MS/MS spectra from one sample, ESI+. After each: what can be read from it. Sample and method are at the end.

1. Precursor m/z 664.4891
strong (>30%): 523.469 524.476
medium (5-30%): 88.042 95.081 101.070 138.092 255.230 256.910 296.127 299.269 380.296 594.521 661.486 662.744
Fragments are those of a phosphatidylethanolamine. Mass fits PE 30:0, C35H70NO8P, as [M+H]+. RT = 11.4 min.
Peak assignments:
  138.092: C8H12NO+
  255.230: C16H31O2+
  523.469: C33H63O4+

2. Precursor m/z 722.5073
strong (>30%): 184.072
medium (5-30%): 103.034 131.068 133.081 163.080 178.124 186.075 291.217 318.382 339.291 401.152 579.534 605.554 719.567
Formula only (level 4): ion C41H73NO7P+; adduct uncertain. RT = 7.3 min.
Peak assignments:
  178.124: C11H16NO+
  579.534: C37H71O4+

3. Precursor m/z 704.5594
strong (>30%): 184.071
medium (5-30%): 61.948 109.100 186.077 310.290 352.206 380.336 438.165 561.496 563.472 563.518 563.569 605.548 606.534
Lipid: PC O-31:1 (C39H78NO7P, [M+H]+). Only the total of carbons and double bonds is known. RT = 8.8 min.
Peak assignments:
  109.100: C8H13+
  561.496: C33H70O4P+
  605.548: C39H73O4+

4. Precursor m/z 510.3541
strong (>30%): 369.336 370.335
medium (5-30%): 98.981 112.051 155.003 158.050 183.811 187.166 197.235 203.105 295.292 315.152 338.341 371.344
Tentative composition C25H53NO7P+. Class: Glycerophospholipids. Estimated probability 0.59. RT = 8.1 min.
Peak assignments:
  203.105: C13H15O2+
  338.341: C22H44NO+
  369.336: C23H45O3+

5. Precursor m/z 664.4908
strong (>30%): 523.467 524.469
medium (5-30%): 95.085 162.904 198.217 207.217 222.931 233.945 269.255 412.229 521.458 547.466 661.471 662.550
Level 3: PE 30:0 | C35H70NO8P | [M+H]+. Sum composition; the individual chains are not resolved. RT = 11.9 min.
Peak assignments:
  95.085: C7H11+
  521.458: C33H61O4+
  523.467: C33H63O4+

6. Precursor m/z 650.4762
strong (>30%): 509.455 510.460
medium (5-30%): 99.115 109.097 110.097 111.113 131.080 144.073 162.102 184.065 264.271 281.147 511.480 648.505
Lipid: PE 29:0 (C34H68NO8P, [M+H]+). Sum composition; the individual chains are not resolved. RT = 9.5 min.
Peak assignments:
  110.097: C7H12N+
  509.455: C32H61O4+

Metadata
Organism listed for the study: Homo sapiens
MS platform: maXis
Preparation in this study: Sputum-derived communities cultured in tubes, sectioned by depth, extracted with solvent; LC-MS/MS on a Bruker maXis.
Material: sputum culture section
Study: 3D WinCF Tubes
Repository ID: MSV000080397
